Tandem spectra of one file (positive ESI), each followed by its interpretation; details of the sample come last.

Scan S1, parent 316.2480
(275.9242 9.96%) | (201.1597 5.47%) | (169.1001 6.45%) [C13H13+] | (134.0804 33.01%) [C5H12NO3+] | (116.0697 100.00%) [C5H10NO2+]
(113.1308 6.05%) | (109.0987 5.47%) | (95.0834 5.27%) | (58.0735 6.25%) | (57.0689 11.13%) [C4H9+]
(51.0408 10.16%)
ID: The ion is C17H34NO4+. Class: Fatty Acyls. Confidence 1.00. Elutes at 18.8 min.

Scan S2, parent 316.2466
(298.2342 3.08%) | (241.0968 3.74%) | (183.1717 2.50%) | (169.0863 3.00%) | (168.9187 2.08%)
(149.0198 1.66%) | (135.0892 2.00%) | (134.0817 34.20%) [C5H12NO3+] | (117.0713 3.24%) | (117.0537 2.91%)
(116.0705 100.00%) [C5H10NO2+] | (116.0340 3.33%) | (106.0851 11.15%) | (94.0723 3.41%) | (88.0762 7.57%)
(87.9473 3.58%) | (81.0765 2.75%) | (80.0577 2.50%) | (72.0442 5.24%) | (70.0874 3.08%)
(70.0664 4.33%) | (57.0703 4.49%) [C4H9+] | (46.0362 3.58%)
ID: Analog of Lauric isopropanolamide (CCCCCCCCCCCC(=O)NCC(C)O); mass difference +58.0055, +C2H2O2. Formula C17H33NO4, [M+H]+. The formula is firmer than the structure. Elutes at 19.0 min.

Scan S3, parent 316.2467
(147.1223 2.10%) | (135.0868 4.15%) | (134.1014 1.21%) | (134.0808 51.37%) [C5H12NO3+] | (121.9651 2.23%)
(118.0762 3.39%) | (117.0729 7.68%) | (116.0699 100.00%) [C5H10NO2+] | (115.9778 1.65%) | (115.9391 1.30%)
(112.1521 2.37%) | (106.0863 12.46%) [C4H12NO2+] | (89.0786 1.83%) | (88.0916 2.32%) | (88.0759 14.29%) [C4H10NO+]
(85.0292 1.88%) | (76.9211 2.19%) | (72.0444 2.64%) | (70.0641 4.38%) [C4H8N+] | (68.9362 1.38%)
(57.0715 1.70%) | (48.0200 1.03%) | (45.0327 5.63%) [C2H5O+]
ID: The ion is C17H34NO4+. Class: Fatty Acyls. Confidence 1.00. Elutes at 19.0 min.

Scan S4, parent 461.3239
(461.3246 51.71%) [C28H45O5+ precursor] | (443.3165 11.58%) [C28H43O4+ (loss of H2O)] | (425.3003 8.96%) | (307.2609 6.62%) [C20H35O2+] | (207.1085 13.05%)
(205.0818 5.36%) | (199.1087 5.94%) | (179.0702 5.06%) [C10H11O3+] | (175.0751 9.74%) [C11H11O2+] | (168.0739 9.93%)
(167.0689 100.00%) [C9H11O3+] | (165.0884 6.13%) | (165.0567 7.59%) | (154.0586 4.97%) | (151.0771 10.61%)
(149.0602 5.26%) [C9H9O2+] | (139.1108 7.98%) [C9H15O+] | (137.0571 24.83%) | (133.1004 5.26%) [C10H13+] | (130.1300 6.23%)
(123.1160 6.43%) [C9H15+] | (119.0476 6.62%) | (111.1178 5.94%) | (109.1016 7.69%) [C8H13+] | (95.0863 11.78%) [C7H11+]
(93.0699 12.07%) [C7H9+] | (85.0625 6.82%) | (69.0689 8.86%) [C5H9+]
ID: The ion is C28H45O5+. Confidence 0.90. Elutes at 20.5 min.

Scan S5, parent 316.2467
(274.9134 1.50%) | (184.1758 1.25%) | (182.0555 3.00%) | (175.9770 1.25%) | (136.0844 1.46%)
(135.0821 2.12%) | (134.0814 28.59%) [C5H12NO3+] | (132.0797 2.25%) | (127.9430 1.54%) | (117.0744 3.99%)
(116.0703 100.00%) [C5H10NO2+] | (110.1034 1.08%) | (106.0856 10.82%) [C4H12NO2+] | (88.0758 7.65%) [C4H10NO+] | (72.0440 6.07%) [C3H6NO+]
(70.0640 1.54%) | (68.0508 1.37%) | (62.0587 1.04%) | (57.0691 5.99%) [C4H9+] | (48.9301 2.37%)
(45.0334 2.41%)
ID: The ion is C17H34NO4+. Class: Fatty Acyls. Confidence 1.00. Elutes at 18.9 min.

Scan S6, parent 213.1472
(195.1358 5.44%) | (182.1274 4.37%) | (181.1219 14.10%) [C11H17O2+ (loss of CH4O)] | (164.1152 6.19%) | (163.1109 19.27%) [C11H15O+ (loss of CH6O2)]
(153.1273 6.51%) [C10H17O+ (loss of C2H4O2)] | (145.1002 16.58%) [C11H13+ (loss of CH8O3)] | (136.1190 4.40%) | (135.1161 22.50%) [C10H15+ (loss of C2H6O3)] | (135.0810 8.21%) [C9H11O+ (loss of C3H10O2)]
(127.0746 6.74%) [C7H11O2+ (loss of C5H10O)] | (126.0624 4.75%) | (125.0591 41.38%) [C7H9O2+ (loss of C5H12O)] | (112.0464 10.00%) | (111.0434 100.00%) [C6H7O2+]
(109.0643 4.96%) [C7H9O+] | (107.0849 16.13%) [C8H11+] | (105.0447 4.37%) | (97.0645 5.81%) [C6H9O+] | (95.0863 11.76%) [C7H11+]
(93.0706 5.81%) [C7H9+] | (91.0534 15.04%) [C7H7+] | (85.0644 8.05%) [C5H9O+] | (77.0379 12.74%) [C6H5+] | (69.0709 5.68%)
(57.0699 27.73%) [C4H9+] | (57.0338 6.88%) [C3H5O+] | (55.0542 24.66%) [C4H7+]
ID: The ion is C12H21O3+. Confidence 1.00. Elutes at 16.7 min.

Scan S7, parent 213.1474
(195.1368 7.34%) [C12H19O2+ (loss of H2O)] | (181.1219 22.79%) [C11H17O2+ (loss of CH4O)] | (164.1148 5.06%) | (163.1112 20.51%) [C11H15O+ (loss of CH6O2)] | (153.1303 5.39%)
(145.1021 9.07%) | (139.0760 6.35%) [C8H11O2+ (loss of C4H10O)] | (136.1188 4.78%) | (135.1165 23.89%) [C10H15+ (loss of C2H6O3)] | (135.0797 11.96%) [C9H11O+ (loss of C3H10O2)]
(127.0720 4.75%) | (125.0590 54.98%) [C7H9O2+ (loss of C5H12O)] | (112.0478 5.22%) | (111.0796 6.21%) [C7H11O+] | (111.0434 100.00%) [C6H7O2+]
(109.0653 4.92%) [C7H9O+] | (107.0851 16.19%) [C8H11+] | (105.0691 7.09%) [C8H9+] | (105.0432 6.68%) | (95.0852 9.16%) [C7H11+]
(93.0690 9.38%) [C7H9+] | (91.0538 6.79%) [C7H7+] | (85.0642 7.59%) [C5H9O+] | (83.0486 6.08%) [C5H7O+] | (79.0540 11.10%) [C6H7+]
(67.0553 5.19%) | (57.0703 34.20%) [C4H9+] | (55.0544 25.34%) [C4H7+]
ID: The ion is C12H21O3+. Confidence 1.00. Elutes at 16.7 min.

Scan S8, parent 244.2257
(227.2011 13.83%) [C14H27O2+ (loss of NH3)] | (168.0965 4.09%) | (139.9860 5.98%) | (106.0726 8.65%) | (95.0868 12.57%)
(91.0526 3.93%) | (85.1019 8.65%) [C6H13+] | (83.0847 5.50%) [C6H11+] | (72.0825 9.91%) | (71.0857 24.84%) [C5H11+]
(67.0551 7.39%) [C5H7+] | (62.0600 100.00%) [C2H8NO+] | (62.0286 5.98%) | (57.0699 88.04%) [C4H9+] | (55.0548 7.55%) [C4H7+]
(45.0520 8.33%) | (45.0332 6.29%) [C2H5O+]
ID: Lipid: NAE 12:0 (C14H29NO2, [M+H]+). Elutes at 16.7 min.

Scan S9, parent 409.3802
(409.3789 35.89%) [C30H49+ precursor] | (285.2644 13.49%) | (285.2500 9.42%) | (271.2335 19.08%) | (205.2023 11.45%)
(190.1686 8.40%) | (175.1440 9.92%) | (159.1175 17.05%) [C12H15+] | (151.1500 10.69%) | (149.1344 35.11%)
(144.0565 10.43%) | (138.1299 10.43%) | (137.1320 83.20%) [C10H17+] | (135.1167 27.49%) [C10H15+] | (131.1208 12.72%)
(123.1148 42.50%) | (109.1001 22.90%) [C8H13+] | (107.0842 36.65%) | (105.0693 17.55%) [C8H9+] | (97.1072 10.43%)
(95.0846 100.00%) [C7H11+] | (93.0703 16.28%) [C7H9+] | (91.0565 19.85%) | (83.0844 21.63%) [C6H11+] | (81.0706 20.86%) [C6H9+]
(77.0498 15.01%) | (69.0674 8.65%) | (45.0340 10.69%)
ID: The ion is C30H49+. Confidence 0.93. Elutes at 19.5 min.

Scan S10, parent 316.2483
(147.1188 2.54%) | (134.0816 19.91%) [C5H12NO3+] | (116.0702 100.00%) [C5H10NO2+] | (106.1047 3.77%) | (106.0853 11.58%) [C4H12NO2+]
(88.0819 5.09%) | (72.0451 8.25%) [C3H6NO+] | (70.0634 5.70%) | (68.0548 2.02%) | (67.0632 3.95%)
(45.0330 3.16%)
ID: The ion is C17H34NO4+. Class: Fatty Acyls. Confidence 1.00. Elutes at 18.9 min.

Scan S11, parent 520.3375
(520.3406 40.62%) [C26H51NO7P+ precursor] | (503.3386 4.27%) | (358.0799 6.30%) | (337.2742 4.27%) [C21H37O3+] | (330.0833 4.82%)
(199.0960 6.12%) [C10H15O4+] | (190.1673 4.27%) | (184.0732 100.00%) [C5H15NO4P+] | (166.0653 7.98%) [C12H8N+] | (107.0849 7.42%) [C8H11+]
(104.1260 7.42%) | (104.1062 53.81%) [C5H14NO+] | (95.0849 6.68%) [C7H11+] | (86.0959 21.15%) [C5H12N+] | (81.0700 5.57%) [C6H9+]
ID: [M+H]+ of LPC 18:2, C26H50NO7P (rule-based lipid annotation). Elutes at 18.5 min.

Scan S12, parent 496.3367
(496.3355 70.70%) [C24H51NO7P+ precursor] | (481.3679 5.67%) | (478.3277 7.56%) [C24H49NO6P+ (loss of H2O)] | (315.1550 5.91%) [C12H28O7P+] | (308.9847 5.67%)
(271.2342 5.91%) | (266.9328 7.09%) | (213.9669 7.80%) | (187.1447 14.42%) | (186.1208 7.09%)
(185.0744 18.20%) | (184.0728 100.00%) [C5H15NO4P+] | (168.9870 5.44%) | (153.9823 7.09%) | (137.1309 7.33%)
(124.9982 17.26%) | (104.1070 40.89%) [C5H14NO+] | (99.0801 9.45%) [C6H11O+] | (97.1137 8.04%)
ID: Fragments are those of a lysophosphatidylcholine. Mass fits LPC 16:0, C24H50NO7P, as [M+H]+. Branching and the place of the chain on the backbone are not determined. Elutes at 19.5 min.

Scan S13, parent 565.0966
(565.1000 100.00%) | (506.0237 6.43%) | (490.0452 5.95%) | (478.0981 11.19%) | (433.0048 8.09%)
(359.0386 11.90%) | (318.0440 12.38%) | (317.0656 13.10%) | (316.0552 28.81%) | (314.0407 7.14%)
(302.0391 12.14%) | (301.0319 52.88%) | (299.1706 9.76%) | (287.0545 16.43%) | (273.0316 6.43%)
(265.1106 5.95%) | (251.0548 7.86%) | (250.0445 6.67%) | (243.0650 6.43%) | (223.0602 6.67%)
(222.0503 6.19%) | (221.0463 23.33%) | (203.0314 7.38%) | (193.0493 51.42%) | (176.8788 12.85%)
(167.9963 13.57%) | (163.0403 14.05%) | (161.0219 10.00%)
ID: Unassigned. Elutes at 17.2 min.

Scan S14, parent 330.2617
(308.8698 11.78%) | (242.9598 6.89%) | (149.0992 8.67%) | (148.0998 8.45%) | (130.0862 100.00%) [C6H12NO2+]
(106.0853 5.33%) [C4H12NO2+] | (86.0593 11.33%) [C4H8NO+] | (56.0792 13.33%)
ID: The ion is C18H36NO4+. Confidence 0.99. Elutes at 19.2 min.

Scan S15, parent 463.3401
(463.3429 7.17%) [C28H47O5+ precursor] | (445.3287 22.14%) [C28H45O4+ (loss of H2O)] | (427.3176 8.13%) [C28H43O3+ (loss of 2 H2O)] | (291.1944 7.92%) [C18H27O3+] | (247.1318 12.19%) [C15H19O3+]
(243.1367 5.45%) [C16H19O2+] | (233.1160 8.56%) [C14H17O3+] | (207.0987 11.02%) | (191.1815 6.31%) | (167.0705 100.00%) [C9H11O3+]
(165.0540 20.42%) [C9H9O3+] | (159.1140 6.95%) | (151.0791 6.10%) | (141.0529 7.38%) | (137.1345 5.56%)
(137.0587 11.33%) [C8H9O2+] | (123.1176 8.02%) | (119.0590 5.88%) | (109.1022 8.77%) | (107.0884 5.45%)
(97.1008 12.73%) [C7H13+] | (96.0895 8.77%) | (95.0852 13.26%) [C7H11+] | (93.0683 5.88%) | (85.0648 5.67%) [C5H9O+]
(83.0860 12.83%) [C6H11+] | (81.0710 6.31%) | (79.0534 9.95%) [C6H7+]
ID: Ion formula probably C28H47O5+. Confidence 0.86. Elutes at 20.0 min.

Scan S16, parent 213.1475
(195.1377 6.22%) [C12H19O2+ (loss of H2O)] | (181.1214 17.05%) [C11H17O2+ (loss of CH4O)] | (163.1115 16.08%) [C11H15O+ (loss of CH6O2)] | (153.1287 6.01%) | (145.1015 7.53%) [C11H13+ (loss of CH8O3)]
(139.0766 8.00%) | (136.1197 3.72%) | (135.1169 17.21%) [C10H15+ (loss of C2H6O3)] | (135.0818 11.17%) | (130.0764 3.89%)
(127.0748 4.57%) [C7H11O2+ (loss of C5H10O)] | (125.0596 34.06%) [C7H9O2+ (loss of C5H12O)] | (123.0824 4.23%) | (113.0601 3.93%) | (112.0470 7.28%)
(111.0439 100.00%) [C6H7O2+] | (109.0650 8.25%) [C7H9O+] | (107.0850 17.43%) [C8H11+] | (97.0645 7.23%) [C6H9O+] | (95.0847 6.68%) [C7H11+]
(95.0489 3.89%) | (93.0693 8.42%) [C7H9+] | (91.0538 12.90%) [C7H7+] | (85.0647 7.91%) [C5H9O+] | (83.0488 4.70%) [C5H7O+]
(81.0711 5.16%) | (57.0699 29.22%) [C4H9+] | (55.0541 39.21%) [C4H7+]
ID: The ion is C12H21O3+. Confidence 1.00. Elutes at 16.7 min.

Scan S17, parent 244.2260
(228.2041 2.85%) | (227.2612 4.04%) | (227.2011 3.17%) | (226.2151 11.49%) [C14H28NO+ (loss of H2O)] | (183.1738 6.18%) [C12H23O+ (loss of C2H7NO)]
(175.8754 1.82%) | (165.1712 3.17%) | (143.0750 4.04%) | (109.0993 8.72%) | (105.0676 3.72%)
(99.1164 2.77%) | (95.0845 4.52%) [C7H11+] | (86.1064 3.25%) | (85.1025 10.30%) | (85.0636 3.09%)
(81.0796 3.33%) | (71.0856 10.46%) [C5H11+] | (69.0708 2.93%) | (67.0538 4.44%) [C5H7+] | (63.0564 2.77%)
(62.0599 100.00%) [C2H8NO+] | (62.0119 4.60%) | (57.0701 48.34%) [C4H9+] | (45.0341 2.14%)
ID: Fragments are those of a N-acylethanolamine. Mass fits NAE 12:0, C14H29NO2, as [M+H]+. Branching and the place of the chain on the backbone are not determined. Elutes at 16.7 min.

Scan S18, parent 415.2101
(399.2221 4.80%) | (389.9687 5.04%) | (379.3022 7.92%) | (329.0699 8.87%) | (238.8586 7.43%)
(198.8741 6.95%) | (191.0355 10.55%) | (190.0967 5.28%) | (169.0845 6.00%) [C9H13O3+] | (133.0745 9.35%)
(119.0853 100.00%) [C9H11+] | (118.9552 7.92%) | (113.9646 5.51%) | (103.0528 10.31%) | (93.0851 6.48%)
(91.0533 9.35%) [C7H7+] | (67.0544 6.23%) [C5H7+]
ID: The ion is C24H31O6+. Confidence 0.95. Elutes at 17.0 min.
Candidates, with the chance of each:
Schizandrin, COc1cc2c(c(OC)c1OC)-c1c(cc(OC)c(OC)c1OC)CC(C)(O)C(C)C2 as [M+H-H2O]+ 0.30
CCc1ccc(C2OC3COC(c4ccc(CC)cc4)OC3C(C(O)CO)O2)cc1 as [M+H]+ 0.08
Dimethyldibenzylidene sorbitol, Cc1ccc(C2OC3COC(c4ccc(C)c(C)c4)OC3C(C(O)CO)O2)cc1C as [M+H]+ 0.06
other 0.56

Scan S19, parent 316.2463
(279.1395 4.12%) | (227.2039 4.22%) | (182.0419 5.15%) | (175.1138 4.22%) | (134.0811 40.16%) [C5H12NO3+]
(117.0749 7.42%) | (116.0707 100.00%) [C5H10NO2+] | (106.0844 4.02%) | (89.0719 6.08%) | (88.0760 14.00%) [C4H10NO+]
(79.0530 4.22%) [C6H7+] | (67.0538 7.62%) [C5H7+]
ID: The ion is C17H34NO4+. Class: Fatty Acyls. Confidence 1.00. Elutes at 18.9 min.

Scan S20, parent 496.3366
(496.3336 57.71%) [C24H51NO7P+ precursor] | (400.3163 5.22%) | (258.1085 5.97%) [C8H21NO6P+] | (230.0343 7.46%) | (203.0383 7.46%)
(194.0060 6.71%) | (187.0516 8.70%) [C8H12O3P+] | (185.0666 6.22%) | (184.0734 100.00%) [C5H15NO4P+] | (124.9992 22.14%) [C2H6O4P+]
(106.1132 7.71%) | (104.1068 77.59%) [C5H14NO+] | (87.0989 14.43%) | (86.0972 21.64%) [C5H12N+] | (81.0683 8.21%)
(68.0628 13.93%)
ID: LPC 16:0, C24H50NO7P, [M+H]+; lysophosphatidylcholine by its class-specific fragments. Elutes at 19.5 min.

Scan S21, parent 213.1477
(195.1374 6.23%) [C12H19O2+ (loss of H2O)] | (181.1219 21.84%) [C11H17O2+ (loss of CH4O)] | (164.1149 8.59%) | (163.1102 15.38%) | (145.1009 7.86%) [C11H13+ (loss of CH8O3)]
(135.1151 13.37%) | (135.0802 11.62%) [C9H11O+ (loss of C3H10O2)] | (130.0773 4.94%) | (127.0754 6.23%) [C7H11O2+ (loss of C5H10O)] | (125.0597 35.99%) [C7H9O2+ (loss of C5H12O)]
(121.0641 8.09%) | (113.0599 6.06%) [C6H9O2+] | (111.0433 100.00%) [C6H7O2+] | (109.1006 7.30%) [C8H13+] | (107.0853 15.16%) [C8H11+]
(105.0442 9.09%) | (97.0643 7.97%) [C6H9O+] | (95.0852 9.21%) [C7H11+] | (95.0490 9.15%) [C6H7O+] | (93.0698 10.55%) [C7H9+]
(91.0536 10.89%) [C7H7+] | (83.0492 6.68%) [C5H7O+] | (79.0549 11.51%) [C6H7+] | (77.0379 11.11%) [C6H5+] | (69.0325 5.78%) [C4H5O+]
(57.0691 25.88%) [C4H9+] | (55.0545 19.31%) [C4H7+] | (45.0332 6.18%) [C2H5O+]
ID: Likely formula C12H20O3 ([M+H]+, ion C12H21O3+). Confidence 0.93. Elutes at 16.7 min.

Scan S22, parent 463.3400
(463.3445 7.66%) [C28H47O5+ precursor] | (446.3376 13.73%) [C28H46O4+•] | (445.3299 22.07%) [C28H45O4+ (loss of H2O)] | (427.3142 8.67%) | (363.2519 7.32%) [C22H35O4+]
(205.0826 6.08%) | (201.0952 5.86%) | (191.0714 8.67%) | (168.0735 6.98%) | (167.0696 100.00%) [C9H11O3+]
(166.0619 7.66%) | (163.1105 6.42%) [C11H15O+] | (161.0571 5.63%) | (151.0753 7.89%) [C9H11O2+] | (138.0587 5.74%)
(137.1341 9.69%) | (137.0573 7.66%) | (137.0289 5.74%) | (123.1196 9.46%) | (119.0826 7.89%)
(107.0834 5.40%) | (95.0860 20.28%) [C7H11+] | (93.0682 8.33%) | (85.0653 6.20%) [C5H9O+] | (83.0852 8.33%) [C6H11+]
(81.0698 7.54%) [C6H9+] | (67.0534 9.12%) [C5H7+] | (57.0703 6.08%) [C4H9+]
ID: The ion is C28H47O5+. Confidence 0.97. Elutes at 20.0 min.

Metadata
Sample origin: Nepenthes x ventrata
Instrument: Bruker Daltonics maXis series
Time: 72 h
Material: leaf blade
Method: concentrated injection, positive mode
Extract: polar (methanol buffer)
Treatment: fed Drosophila melanogaster
Study: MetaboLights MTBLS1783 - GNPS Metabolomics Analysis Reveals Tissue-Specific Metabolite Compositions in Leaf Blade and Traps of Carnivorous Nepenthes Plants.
